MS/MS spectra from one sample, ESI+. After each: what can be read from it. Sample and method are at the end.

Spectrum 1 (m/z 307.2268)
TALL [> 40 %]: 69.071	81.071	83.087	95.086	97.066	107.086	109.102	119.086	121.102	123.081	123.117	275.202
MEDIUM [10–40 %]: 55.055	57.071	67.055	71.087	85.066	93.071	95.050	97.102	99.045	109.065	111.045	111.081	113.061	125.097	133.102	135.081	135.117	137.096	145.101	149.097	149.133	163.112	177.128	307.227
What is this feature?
Ion formula C19H31O3+; adduct and structure open. (p = 1.00). Retention 13.0 min.
Assigned peaks: m/z 55.055 C4H7+; m/z 57.071 C4H9+; m/z 67.055 C5H7+; m/z 69.071 C5H9+; m/z 71.087 C5H11+; m/z 81.071 C6H9+; m/z 83.087 C6H11+; m/z 85.066 C5H9O+; m/z 93.071 C7H9+; m/z 95.050 C6H7O+; m/z 95.086 C7H11+; m/z 97.066 C6H9O+; m/z 97.102 C7H13+; m/z 99.045 C5H7O2+; m/z 107.086 C8H11+; m/z 109.065 C7H9O+; m/z 109.102 C8H13+; m/z 111.045 C6H7O2+; m/z 111.081 C7H11O+; m/z 113.061 C6H9O2+; m/z 119.086 C9H11+; m/z 123.117 C9H15+; m/z 125.097 C8H13O+; m/z 135.117 C10H15+; m/z 137.096 C9H13O+; m/z 149.097 C10H13O+; m/z 149.133 C11H17+; m/z 163.112 C11H15O+; m/z 177.128 C12H17O+; m/z 275.202 C18H27O2+ loss of CH4O; m/z 307.227 precursor

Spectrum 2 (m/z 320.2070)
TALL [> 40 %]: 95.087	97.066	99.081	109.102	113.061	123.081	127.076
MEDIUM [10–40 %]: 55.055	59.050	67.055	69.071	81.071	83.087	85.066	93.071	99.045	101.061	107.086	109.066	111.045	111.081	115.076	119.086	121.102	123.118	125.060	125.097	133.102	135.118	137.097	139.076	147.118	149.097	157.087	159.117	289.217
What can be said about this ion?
C15H30NO6+; most likely C15H26O6 as [M+NH4]+. No structure assigned. (p = 0.94). Retention 13.0 min.
Possible structures for C15H26O6 [M+NH4]+ (probability): CC1(C)OCC(C2OC(C)(C)OC2C2COC(C)(C)O2)O1 (0.21); something else (0.79)
Assigned peaks: m/z 55.055 C4H7+; m/z 59.050 C3H7O+; m/z 67.055 C5H7+; m/z 69.071 C5H9+; m/z 81.071 C6H9+; m/z 83.087 C6H11+; m/z 85.066 C5H9O+; m/z 93.071 C7H9+; m/z 95.087 C7H11+; m/z 97.066 C6H9O+; m/z 99.045 C5H7O2+; m/z 99.081 C6H11O+; m/z 101.061 C5H9O2+; m/z 107.086 C8H11+; m/z 109.066 C7H9O+; m/z 109.102 C8H13+; m/z 111.045 C6H7O2+; m/z 111.081 C7H11O+; m/z 113.061 C6H9O2+; m/z 115.076 C6H11O2+; m/z 119.086 C9H11+; m/z 123.118 C9H15+; m/z 125.060 C7H9O2+; m/z 125.097 C8H13O+; m/z 127.076 C7H11O2+; m/z 135.118 C10H15+; m/z 137.097 C9H13O+; m/z 139.076 C8H11O2+; m/z 147.118 C11H15+; m/z 149.097 C10H13O+; m/z 157.087 C8H13O3+; m/z 159.117 C12H15+

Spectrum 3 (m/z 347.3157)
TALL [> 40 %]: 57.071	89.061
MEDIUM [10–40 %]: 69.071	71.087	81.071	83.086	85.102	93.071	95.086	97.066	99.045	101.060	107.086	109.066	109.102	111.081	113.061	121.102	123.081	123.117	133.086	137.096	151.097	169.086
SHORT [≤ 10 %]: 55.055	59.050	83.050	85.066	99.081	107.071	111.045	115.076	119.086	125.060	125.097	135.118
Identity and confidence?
C20H43O4+; most likely C20H42O4 as [M+H]+. No structure assigned. (p = 0.94). Retention 13.2 min.
Possible structures for C20H42O4 [M+H]+ (probability): 2-[2-(2-tetradecoxyethoxy)ethoxy]ethanol, CCCCCCCCCCCCCCOCCOCCOCCO (0.52); something else (0.48)
Assigned peaks: m/z 55.055 C4H7+; m/z 57.071 C4H9+; m/z 59.050 C3H7O+; m/z 69.071 C5H9+; m/z 71.087 C5H11+; m/z 81.071 C6H9+; m/z 83.050 C5H7O+; m/z 83.086 C6H11+; m/z 85.066 C5H9O+; m/z 85.102 C6H13+; m/z 93.071 C7H9+; m/z 95.086 C7H11+; m/z 97.066 C6H9O+; m/z 99.045 C5H7O2+; m/z 99.081 C6H11O+; m/z 101.060 C5H9O2+; m/z 107.071 C4H11O3+; m/z 107.086 C8H11+; m/z 109.066 C7H9O+; m/z 109.102 C8H13+; m/z 111.081 C7H11O+; m/z 113.061 C6H9O2+; m/z 115.076 C6H11O2+; m/z 119.086 C9H11+; m/z 123.117 C9H15+; m/z 125.097 C8H13O+; m/z 135.118 C10H15+; m/z 137.096 C9H13O+; m/z 151.097 C6H15O4+

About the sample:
Listed for the study as a whole: Synechococcus, environmental samples
MS platform: Q Exactive
Run details: method: Pos mode, MS2
Project: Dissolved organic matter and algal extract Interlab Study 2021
Tags: Marine water, Phytoplankton
